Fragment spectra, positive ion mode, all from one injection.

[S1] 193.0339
++++ (50-100%): 129.018 [C5H5O4+],139.002. +++ (20-50%): 111.008 [C5H3O3+]. ++ (5-20%): 59.050,68.998 [C3HO2+],119.049,157.013 [C6H5O5+].
Result: Putatively Citric acid (C6H8O7, [M+H]+): O=C(O)CC(O)(CC(=O)O)C(=O)O. Retention time: 2.2 min.

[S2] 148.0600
++++ (50-100%): 84.045 [C4H6NO+]. +++ (20-50%): 102.055 [C4H8NO2+],130.050 [C5H8NO3+]. ++ (5-20%): 121.028,148.060 [precursor]. + (0-5%): 73.065,85.048,131.053.
Result: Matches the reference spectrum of glutamic acid. Formula C5H9NO4, ion [M+H]+, structure C(N)(CCC(=O)O)C(=O)O. Retention time: 1.9 min.

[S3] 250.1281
++++ (50-100%): 138.055 [C7H8NO2+]. +++ (20-50%): 59.050 [C3H7O+],120.066 [C4H10NO3+],121.028 [C7H5O2+],126.055 [C6H8NO2+],139.039 [C7H7O3+],144.066 [C6H10NO3+],149.023,161.095. ++ (5-20%): 74.061 [C3H8NO+],84.045 [C4H6NO+],137.046 [C7H7NO2+•],151.076 [C9H11O2+],186.077 [C8H12NO4+].
Result: Likely formula C10H19NO6 ([M+H]+, ion C10H20NO6+). (p = 0.91). Retention time: 2.1 min.

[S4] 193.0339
++++ (50-100%): 129.018 [C5H5O4+],139.002. +++ (20-50%): 111.008 [C5H3O3+]. ++ (5-20%): 59.050 [C3H7O+],68.998 [C3HO2+],69.034 [C4H5O+],83.013 [C4H3O2+],101.024 [C4H5O3+],119.049,157.013 [C6H5O5+]. + (0-5%): 87.008,111.044,118.943,130.022.
Result: Likely formula C6H8O7 ([M+H]+, ion C6H9O7+). (p = 0.98). Retention time: 2.0 min.
Candidates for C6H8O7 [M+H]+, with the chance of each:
  0.48 Citric acid, O=C(O)CC(O)(CC(=O)O)C(=O)O
  0.06 2-(dioxiran-3-ylmethyl)-2-hydroxybutanedioic acid, O=C(O)CC(O)(CC1OO1)C(=O)O
  0.03 2-[(3R)-3,5,5-trihydroxy-2-oxooxolan-3-yl]acetic acid, O=C(O)CC1(O)CC(O)(O)OC1=O
  0.43 none of these

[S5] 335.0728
++++ (50-100%): 98.984 [H4O4P+]. ++ (5-20%): 81.034 [C5H5O+],109.029 [C6H5O2+],163.060 [C6H11O5+],173.020 [C3H10O6P+],261.036 [C6H14O9P+]. + (0-5%): 124.039.
Result: Likely formula C9H19O11P ([M+H]+, ion C9H20O11P+). (p = 0.99). Retention time: 2.3 min.
Candidates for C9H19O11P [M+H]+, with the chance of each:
  0.39 Glycerylphosphoinositol, O=P(O)(OCC(O)CO)OC1C(O)C(O)C(O)C(O)C1O
  0.04 O=P(O)(OCC(O)CO)OC1OC(CO)C(O)C(O)C1O
  0.03 O=P(O)(OC(CO)CO)OC1C(O)C(O)C(O)C(O)C1O (in silico)
  0.54 none of these

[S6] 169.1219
++++ (50-100%): 93.070 [C7H9+],107.086 [C8H11+],109.101 [C8H13+],123.117 [C9H15+],133.101 [C10H13+]. +++ (20-50%): 81.070 [C6H9+],95.086 [C7H11+],99.044 [C5H7O2+],105.070 [C8H9+],109.065 [C7H9O+],123.081 [C8H11O+],151.111 [C10H15O+],166.086,169.122 [precursor].
Result: Ion formula C10H17O2+; adduct and structure open. (p = 1.00). Retention time: 2.2 min.

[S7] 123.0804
++++ (50-100%): 69.034 [C4H5O+],87.044,123.080 [precursor]. +++ (20-50%): 79.055 [C6H7+],81.070 [C6H9+],95.086 [C7H11+]. ++ (5-20%): 57.034 [C3H5O+],61.029,67.055 [C5H7+],80.050,95.050 [C6H7O+],96.045,106.073,108.057 [C7H8O+•].
Result: Likely formula C8H10O ([M+H]+, ion C8H11O+). (p = 0.97). Retention time: 2.2 min.
Candidates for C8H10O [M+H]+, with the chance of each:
  0.22 2,6-Xylenol, Cc1cccc(C)c1O
  0.07 2,4-dimethylphenol, Cc1ccc(O)c(C)c1
  0.05 2,3-dimethylphenol, Cc1cccc(O)c1C
  0.05 1-Phenylethanol, CC(O)c1ccccc1
  0.03 3,4-Xylenol, Cc1ccc(O)cc1C
  0.58 none of these

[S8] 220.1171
++++ (50-100%): 90.055 [C3H8NO2+],202.107 [C9H16NO4+]. +++ (20-50%): 184.096 [C9H14NO3+],220.117 [precursor]. ++ (5-20%): 72.045 [C3H6NO+],85.065 [C5H9O+],98.024 [C4H4NO2+],116.034 [C4H6NO3+ from *C(=O)NCCC(=O)O],124.076 [C7H10NO+],139.075,174.112 [C8H16NO3+]. + (0-5%): 70.029 [C3H4NO+],103.075 [C5H11O2+ from *C(O)C(C)(C)CO],167.070.
Result: [M+H]+ of pantothenic acid (C9H17NO5); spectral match. CC(C)(CO)C(O)C(=O)NCCC(=O)O. Retention time: 2.3 min.

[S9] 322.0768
++++ (50-100%): 84.045 [C4H6NO+],116.963,130.050 [C5H8NO3+],130.086 [C6H12NO2+],194.045 [C9H8NO4+],212.055 [C9H10NO5+]. +++ (20-50%): 148.060 [C5H10NO4+],193.072,206.959. ++ (5-20%): 102.055 [C4H8NO2+],156.029 [C6H6NO4+],176.037,222.039 [C10H8NO5+],240.050 [C10H10NO6+].
Result: Likely formula C11H15NO10 ([M+H]+, ion C11H16NO10+). (p = 0.92). Retention time: 1.9 min.
Candidates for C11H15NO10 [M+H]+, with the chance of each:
  0.30 O=C(O)CCC(NC(=O)CC(O)(CC(=O)O)C(=O)O)C(=O)O
  0.23 O=C(O)CCC(NC(=O)C(O)(CC(=O)O)CC(=O)O)C(=O)O
  0.05 NC(CCC(=O)O)C(=O)OC(CC(=O)O)(CC(=O)O)C(=O)O
  0.42 none of these

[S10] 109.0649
++++ (50-100%): 109.065 [precursor]. +++ (20-50%): 81.070 [C6H9+]. ++ (5-20%): 67.055 [C5H7+],72.938,79.055 [C6H7+],81.034 [C5H5O+],91.055 [C7H7+],94.042 [C6H6O+•],107.049. + (0-5%): 53.039 [C4H5+],65.039 [C5H5+],87.004,90.948.
Result: Ion formula C7H9O+; adduct and structure open. (p = 1.00) Possibly an in-source product of S6. Retention time: 2.2 min.

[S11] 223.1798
++++ (50-100%): 95.049 [C6H7O+],129.138 [C7H17N2+],149.023. +++ (20-50%): 67.055 [C5H7+]. ++ (5-20%): 150.026,177.054,189.075,223.180 [precursor]. + (0-5%): 65.039,87.044,96.053,115.039,130.142,166.123.
Result: Likely formula C13H22N2O ([M+H]+, ion C13H23N2O+). (p = 0.99). Retention time: 2.3 min.
Candidates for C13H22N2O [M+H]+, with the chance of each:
  0.28 Nigragillin, CC=CC=CC(=O)N1CC(C)N(C)CC1C
  0.10 1-(2,4,6-trimethylpiperazin-1-yl)hexa-2,4-dien-1-one, CC=CC=CC(=O)N1C(C)CN(C)CC1C
  0.62 none of these

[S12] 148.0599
++++ (50-100%): 84.045 [C4H6NO+]. +++ (20-50%): 102.055 [C4H8NO2+],130.050 [C5H8NO3+]. ++ (5-20%): 148.060 [precursor]. + (0-5%): 85.048,131.054.
Result: C5H9NO4, seen as [M+H]+. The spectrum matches glutamic acid, NC(CCC(=O)O)C(=O)O (MSI level 2). Retention time: 1.8 min.

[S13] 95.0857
++++ (50-100%): 67.055 [C5H7+],95.086 [precursor]. ++ (5-20%): 55.055 [C4H7+],62.990,65.039 [C5H5+],93.070. + (0-5%): 68.050.
Result: Ion formula C7H11+; adduct and structure open. May be an in-source fragment. (p = 1.00). Retention time: 2.2 min.

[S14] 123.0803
++++ (50-100%): 69.034 [C4H5O+],123.080 [precursor]. +++ (20-50%): 79.055 [C6H7+],81.070 [C6H9+],87.044,95.086 [C7H11+]. ++ (5-20%): 57.034 [C3H5O+],61.029,67.055 [C5H7+],75.044,80.050,95.049 [C6H7O+],96.044,108.057 [C7H8O+•].
Result: Likely formula C8H10O ([M+H]+, ion C8H11O+). (p = 0.98). Retention time: 2.4 min.
Candidates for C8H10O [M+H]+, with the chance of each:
  0.22 2,6-Xylenol, Cc1cccc(C)c1O
  0.07 2,4-dimethylphenol, Cc1ccc(O)c(C)c1
  0.05 2,3-dimethylphenol, Cc1cccc(O)c1C
  0.05 1-Phenylethanol, CC(O)c1ccccc1
  0.03 3,4-Xylenol, Cc1ccc(O)cc1C
  0.58 none of these

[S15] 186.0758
++++ (50-100%): 140.070 [C7H10NO2+],186.076 [precursor]. +++ (20-50%): 104.107,107.086. ++ (5-20%): 67.055 [C5H7+],81.070 [C6H9+],93.070 [C7H9+],95.086 [C7H11+],109.101,123.117,133.101,138.055 [C7H8NO2+],144.065 [C6H10NO3+],158.081 [C7H12NO3+].
Result: Ion formula C8H12NO4+; adduct and structure open. (p = 0.99). Retention time: 2.2 min.

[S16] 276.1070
++++ (50-100%): 157.049 [C7H9O4+],230.102 [C10H16NO5+]. +++ (20-50%): 84.045 [C4H6NO+],98.984,138.091 [C8H12NO+],184.096 [C9H14NO3+]. ++ (5-20%): 115.039 [C5H7O3+],128.071 [C6H10NO2+],129.018 [C5H5O4+],133.049 [C5H9O4+],166.085 [C9H12NO2+],212.091 [C10H14NO4+],258.096 [C11H16NO6+],276.107 [precursor].
Result: Ion formula C11H18NO7+; adduct and structure open. (p = 1.00). Retention time: 2.2 min.

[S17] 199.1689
++++ (50-100%): 69.070 [C5H9+]. +++ (20-50%): 69.034 [C4H5O+],111.117 [C8H15+]. ++ (5-20%): 55.055 [C4H7+],74.097,83.050 [C5H7O+],83.086 [C6H11+],85.029 [C4H5O2+],99.044 [C5H7O2+],111.044,129.054,147.065,154.086,165.075.
Result: Ion formula C12H23O2+; adduct and structure open. (p = 0.91). Retention time: 2.2 min.

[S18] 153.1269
++++ (50-100%): 69.034 [C4H5O+],107.086 [C8H11+],153.127 [precursor]. +++ (20-50%): 57.034 [C3H5O+],73.065 [C4H9O+],89.060,93.070 [C7H9+],95.086 [C7H11+],97.065 [C6H9O+],99.044,109.101 [C8H13+],111.044,125.060,135.117 [C10H15+].
Result: Ion formula C10H17O+; adduct and structure open. (p = 1.00). Retention time: 2.3 min.

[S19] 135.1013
++++ (50-100%): 73.065 [C4H9O+]. +++ (20-50%): 89.060 [C4H9O2+]. ++ (5-20%): 57.034 [C3H5O+],59.050 [C3H7O+],69.034 [C4H5O+],107.049. + (0-5%): 74.069,81.070,91.055,107.086.
Result: Ion formula C6H15O3+; adduct and structure open. (p = 1.00). Retention time: 2.0 min.

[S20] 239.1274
++++ (50-100%): 105.034 [C7H5O+],163.075 [C10H11O2+]. +++ (20-50%): 59.050 [C3H7O+],89.060 [C4H9O2+]. ++ (5-20%): 73.029 [C3H5O2+],95.049 [C6H7O+],134.027,139.076 [C8H11O2+],149.023,150.054,167.070 [C9H11O3+],193.930,194.082,221.085.
Result: Likely formula C13H18O4 ([M+H]+, ion C13H19O4+). (p = 0.92). Retention time: 2.1 min.
Candidates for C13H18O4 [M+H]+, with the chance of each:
  0.14 2-[2-(2-methoxyethoxy)ethoxy]-1-phenylethanone, COCCOCCOCC(=O)c1ccccc1
  0.09 1-(2-hydroxypropoxy)propan-2-yl benzoate, CC(O)COCC(C)OC(=O)c1ccccc1
  0.77 none of these

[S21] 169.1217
++++ (50-100%): 69.034 [C4H5O+],93.070 [C7H9+],99.044 [C5H7O2+],107.086 [C8H11+],123.117 [C9H15+],135.065. +++ (20-50%): 57.034 [C3H5O+],81.070 [C6H9+],95.086 [C7H11+],109.065 [C7H9O+],109.101 [C8H13+],117.055,133.101 [C10H13+],151.112 [C10H15O+].
Result: Ion formula C10H17O2+; adduct and structure open. (p = 1.00). Retention time: 2.0 min.

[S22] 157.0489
++++ (50-100%): 111.044 [C6H7O2+]. +++ (20-50%): 68.998 [C3HO2+],69.070 [C5H9+],83.013 [C4H3O2+],111.008 [C5H3O3+],139.002. ++ (5-20%): 70.066,83.050 [C5H7O+],93.070,97.065,111.081,121.101,139.039 [C7H7O3+],139.111.
Result: The ion is best explained as C7H9O4+. Retention time: 2.4 min.

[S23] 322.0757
++++ (50-100%): 84.045 [C4H6NO+],194.044 [C9H8NO4+],212.055 [C9H10NO5+]. +++ (20-50%): 130.050 [C5H8NO3+],240.050 [C10H10NO6+]. ++ (5-20%): 85.029 [C4H5O2+],102.055 [C4H8NO2+],156.029 [C6H6NO4+],166.050 [C8H8NO3+],174.040 [C6H8NO5+],193.071 [C7H13O6+],213.058,222.039 [C10H8NO5+],258.060 [C10H12NO7+].
Result: Likely formula C11H15NO10 ([M+H]+, ion C11H16NO10+). (p = 1.00). Retention time: 2.3 min.
Candidates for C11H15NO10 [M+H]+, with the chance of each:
  0.30 O=C(O)CCC(NC(=O)CC(O)(CC(=O)O)C(=O)O)C(=O)O
  0.23 O=C(O)CCC(NC(=O)C(O)(CC(=O)O)CC(=O)O)C(=O)O
  0.05 NC(CCC(=O)O)C(=O)OC(CC(=O)O)(CC(=O)O)C(=O)O
  0.42 none of these

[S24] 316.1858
++++ (50-100%): 72.081 [C4H10N+],200.091 [C9H14NO4+]. +++ (20-50%): 116.071 [C5H10NO2+],173.128 [C8H17N2O2+],299.160 [C14H23N2O5+],316.185 [precursor]. ++ (5-20%): 70.066 [C4H8N+],86.097 [C5H12N+],89.108 [C4H13N2+],98.984,120.081 [C8H10N+],144.064,184.063 [C11H8N2O+•],298.103.
Result: Likely formula C14H25N3O5 ([M+H]+, ion C14H26N3O5+). (p = 0.83). Retention time: 2.1 min.

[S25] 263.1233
++++ (50-100%): 88.076 [C4H10NO+],102.055 [C4H8NO2+],134.081 [C5H12NO3+]. +++ (20-50%): 84.045 [C4H6NO+],130.050 [C5H8NO3+],200.091 [C9H14NO4+]. ++ (5-20%): 56.050 [C3H6N+],70.066,72.081,85.029 [C4H5O2+],86.097,130.086,245.112 [C10H17N2O5+],246.096 [C10H16NO6+].
Result: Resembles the [M+H]+ spectrum of Gamma-Glutamylalanine (CC(NC(=O)CCC(N)C(=O)O)C(=O)O, m/z 219.0975); the precursor differs by +C2H4O. Ion C10H19N2O6+, neutral C10H18N2O6. The formula is firmer than the structure. Retention time: 1.9 min.

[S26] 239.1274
++++ (50-100%): 105.034 [C7H5O+],163.075 [C10H11O2+]. +++ (20-50%): 59.050 [C3H7O+],89.060 [C4H9O2+],193.929. ++ (5-20%): 95.086 [C7H11+],103.075 [C5H11O2+],133.086 [C6H13O3+],149.024,170.913,211.940,221.085. + (0-5%): 91.054 [C7H7+],188.924.
Result: Likely formula C13H18O4 ([M+H]+, ion C13H19O4+). (p = 0.95). Retention time: 2.3 min.
Candidates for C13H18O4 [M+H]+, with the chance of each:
  0.14 2-[2-(2-methoxyethoxy)ethoxy]-1-phenylethanone, COCCOCCOCC(=O)c1ccccc1
  0.09 1-(2-hydroxypropoxy)propan-2-yl benzoate, CC(O)COCC(C)OC(=O)c1ccccc1
  0.77 none of these

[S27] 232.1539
++++ (50-100%): 72.081 [C4H10N+],85.029 [C4H5O2+]. +++ (20-50%): 86.097 [C5H12N+],232.154 [precursor]. ++ (5-20%): 60.082 [C3H10N+],73.085,74.061 [C3H8NO+],105.034 [C7H5O+],114.055 [C5H8NO2+],132.102 [C6H14NO2+],173.081 [C8H13O4+]. + (0-5%): 70.066 [C4H8N+],111.044 [C6H7O2+],187.145.
Result: acylcarnitine; CAR 4:0; C11H21NO4; [M+H]+. Retention time: 2.1 min.

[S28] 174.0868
++++ (50-100%): 114.055 [C5H8NO2+]. +++ (20-50%): 70.066 [C4H8N+],174.087 [precursor]. ++ (5-20%): 139.002. + (0-5%): 68.998,71.050 [C4H7O+],111.007,115.058,128.070,129.018.
Result: Ion formula C6H12N3O3+; adduct and structure open. (p = 0.99). Retention time: 2.0 min.
Candidates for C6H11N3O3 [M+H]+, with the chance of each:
  0.41 2-oxoarginine, N=C(N)NCCCC(=O)C(=O)O
  0.59 none of these

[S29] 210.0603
++++ (50-100%): 129.018 [C5H5O4+],139.002. +++ (20-50%): 111.008 [C5H3O3+],157.013 [C6H5O5+]. ++ (5-20%): 94.065,147.028 [C5H7O5+],175.024 [C6H7O6+]. + (0-5%): 68.998 [C3HO2+].
Result: Citric acid, C6H8O7, [M+NH4]+, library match (level 2). SMILES O=C(O)CC(O)(CC(=O)O)C(=O)O. Retention time: 2.0 min.

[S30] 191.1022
++++ (50-100%): 59.050 [C3H7O+],62.061 [C2H8NO+],70.066 [C4H8N+],84.045 [C4H6NO+],119.049,128.071 [C6H10NO2+],130.050 [C5H8NO3+],146.060,174.054,174.074,174.088. +++ (20-50%): 85.029 [C4H5O2+],101.060 [C5H9O2+],191.104 [precursor].
Result: Likely formula C7H14N2O4 ([M+H]+, ion C7H15N2O4+). (p = 0.91). Retention time: 1.9 min.
Candidates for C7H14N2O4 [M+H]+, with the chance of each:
  0.07 n5-(2-hydroxyethyl)-l-glutamine, NC(CCC(=O)NCCO)C(=O)O
  0.06 2-amino-5-(2-aminoethoxy)-5-oxopentanoic acid, NCCOC(=O)CCC(N)C(=O)O
  0.87 none of these

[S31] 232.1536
++++ (50-100%): 72.081 [C4H10N+],85.029 [C4H5O2+]. +++ (20-50%): 232.154 [precursor]. ++ (5-20%): 55.055 [C4H7+],60.082 [C3H10N+],74.061 [C3H8NO+],86.097 [C5H12N+],97.065 [C6H9O+],105.034 [C7H5O+],111.044 [C6H7O2+],114.055 [C5H8NO2+],129.055 [C6H9O3+],173.081 [C8H13O4+]. + (0-5%): 151.075 [C9H11O2+].
Result: Level 3: CAR 4:0 | C11H21NO4 | [M+H]+. Retention time: 2.3 min.

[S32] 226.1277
++++ (50-100%): 85.029 [C4H5O2+]. +++ (20-50%): 81.034 [C5H5O+],96.045,97.029 [C5H5O2+],124.039,127.039 [C6H7O3+],145.049 [C6H9O4+],180.101. ++ (5-20%): 61.029 [C2H5O2+],69.034 [C4H5O+],84.081,103.039 [C4H7O3+],149.059,153.054.
Result: Ion formula C8H20NO6+; adduct and structure open. (p = 1.00). Retention time: 1.7 min.

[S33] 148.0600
++++ (50-100%): 84.045 [C4H6NO+]. +++ (20-50%): 102.055 [C4H8NO2+],130.050 [C5H8NO3+]. ++ (5-20%): 59.050 [C3H7O+],73.065 [C4H9O+],103.054,121.028. + (0-5%): 85.029,90.024,113.936,148.060 [precursor].
Result: Ion formula C5H10NO4+; adduct and structure open. (p = 1.00). Retention time: 2.1 min.

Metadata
Organisms in the study include: Bacteria, Fungi
Mass spectrometer: Q Exactive Plus
Setting: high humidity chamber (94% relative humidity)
Material: building material coupon swab
Title: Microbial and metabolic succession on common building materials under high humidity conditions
Keywords: metabolomics, built environment
